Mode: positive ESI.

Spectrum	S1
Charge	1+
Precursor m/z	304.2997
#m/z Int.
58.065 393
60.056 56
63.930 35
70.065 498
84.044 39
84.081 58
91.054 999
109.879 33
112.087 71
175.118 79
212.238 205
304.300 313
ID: Composition C21H38N+; not identified further. Likely class: Benzene and substituted derivatives. (p = 1.00). Observed at 915 s. CE 50.
Fragment ions: 304.300 = C21H38N+ precursor; 212.238 = C14H30N+ (loss of C7H8); 91.054 = C7H7+; 84.081 = C5H10N+; 70.065 = C4H8N+; 58.065 = C3H8N+

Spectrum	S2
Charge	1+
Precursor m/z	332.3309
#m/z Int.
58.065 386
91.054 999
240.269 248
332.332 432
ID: [M]+ of C23H42N: Benzyl-dimethyl-tetradecylammonium, CCCCCCCCCCCCCC[N+](C)(C)Cc1ccccc1, or an isomer much like it. Likely class: Benzene and substituted derivatives. (p = 0.96). Observed at 915 s. CE 50.
Fragment ions: 332.332 = C23H42N+ precursor; 91.054 = C7H7+; 58.065 = C3H8N+
Possible structures for C23H42N [M]+ (probability): Benzyl-dimethyl-tetradecylammonium, CCCCCCCCCCCCCC[N+](C)(C)Cc1ccccc1: 0.96; none of these: 0.04

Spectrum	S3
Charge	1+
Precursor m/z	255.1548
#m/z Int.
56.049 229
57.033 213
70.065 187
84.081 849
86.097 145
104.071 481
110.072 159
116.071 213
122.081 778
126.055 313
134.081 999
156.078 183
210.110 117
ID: C9H23N2O6+; most likely C9H22N2O6 as [M+H]+. No structure assigned. (p = 0.94). Observed at 914 s. CE 50.
Fragment ions: 134.081 = C5H12NO3+; 126.055 = C6H8NO2+; 122.081 = C4H12NO3+; 116.071 = C5H10NO2+; 104.071 = C4H10NO2+; 86.097 = C5H12N+; 84.081 = C5H10N+; 70.065 = C4H8N+; 57.033 = C3H5O+; 56.049 = C3H6N+
Possible structures for C9H22N2O6 [M+H]+ (probability): OCC(CO)(CO)NCNC(CO)(CO)CO (in silico): 0.21; none of these: 0.79

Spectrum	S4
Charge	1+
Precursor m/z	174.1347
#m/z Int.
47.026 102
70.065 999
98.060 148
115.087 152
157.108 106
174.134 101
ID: Tentative composition C6H16N5O+. (p = 0.84). Observed at 914 s. CE 50.
Fragment ions: 174.134 = C6H16N5O+ precursor; 157.108 = C6H13N4O+ (loss of NH3); 115.087 = C5H11N2O+ (loss of CH5N3); 70.065 = C4H8N+
Possible structures for C6H15N5O [M+H]+ (probability): 2-amino-5-carbamimidamidopentanimidic acid, N=C(N)NCCCC(N)C(N)=O: 0.15; none of these: 0.85

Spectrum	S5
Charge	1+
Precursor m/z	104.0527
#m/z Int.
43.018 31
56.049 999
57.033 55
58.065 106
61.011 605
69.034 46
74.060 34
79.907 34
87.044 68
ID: Composition C4H10NS+; not identified further. May be an in-source fragment. (p = 1.00). Observed at 915 s. CE 50.
Fragment ions: 61.011 = C2H5S+ (loss of C2H5N); 58.065 = C3H8N+ (loss of CH2S); 56.049 = C3H6N+ (loss of CH4S)

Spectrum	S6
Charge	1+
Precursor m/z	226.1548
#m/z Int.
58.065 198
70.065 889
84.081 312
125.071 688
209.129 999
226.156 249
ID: C11H20N3O2+; most likely C11H19N3O2 as [M+H]+. No structure assigned. Likely class: Carboxylic acids and derivatives. (p = 0.81). Observed at 915 s. CE 50.
Fragment ions: 226.156 = C11H20N3O2+ precursor; 209.129 = C11H17N2O2+ (loss of NH3); 125.071 = C6H9N2O+; 84.081 = C5H10N+; 70.065 = C4H8N+; 58.065 = C3H8N+
Possible structures for C11H19N3O2 [M+H]+ (probability): NCCCCC1NC(=O)C2CCCN2C1=O: 0.30; none of these: 0.70

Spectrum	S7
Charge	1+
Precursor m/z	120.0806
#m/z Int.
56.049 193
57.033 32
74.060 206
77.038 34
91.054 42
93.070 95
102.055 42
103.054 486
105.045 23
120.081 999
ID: Composition C8H10N+; not identified further. May be an in-source fragment. (p = 1.00). Observed at 914 s. CE 50.
Fragment ions: 120.081 = C8H10N+ precursor; 103.054 = C8H7+ (loss of NH3); 93.070 = C7H9+ (loss of HCN); 91.054 = C7H7+ (loss of CH3N); 77.038 = C6H5+ (loss of C2H5N); 56.049 = C3H6N+ (loss of C5H4)

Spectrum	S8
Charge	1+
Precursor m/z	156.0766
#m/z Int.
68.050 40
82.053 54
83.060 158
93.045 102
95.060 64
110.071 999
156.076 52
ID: C6H9N3O2, seen as [M+H]+. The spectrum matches histidine, NC(Cc1cnc[nH]1)C(=O)O (MSI level 2). Class: Organic acids and derivatives / Carboxylic acids and derivatives. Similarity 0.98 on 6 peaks. Observed at 915 s. CE 50.
Fragment ions: 156.076 = C6H10N3O2+ precursor; 110.071 = C5H8N3+ histidine immonium; 95.060 = C5H7N2+ (loss of CH3NO2); 93.045 = C5H5N2+ (loss of CH5NO2); 83.060 = C4H7N2+ (piece *Cc1cnc[nH]1); 68.050 = C4H6N+ (loss of C2H4N2O2)

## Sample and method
Instrument: Thermo Orbitrap Exploris 240
Run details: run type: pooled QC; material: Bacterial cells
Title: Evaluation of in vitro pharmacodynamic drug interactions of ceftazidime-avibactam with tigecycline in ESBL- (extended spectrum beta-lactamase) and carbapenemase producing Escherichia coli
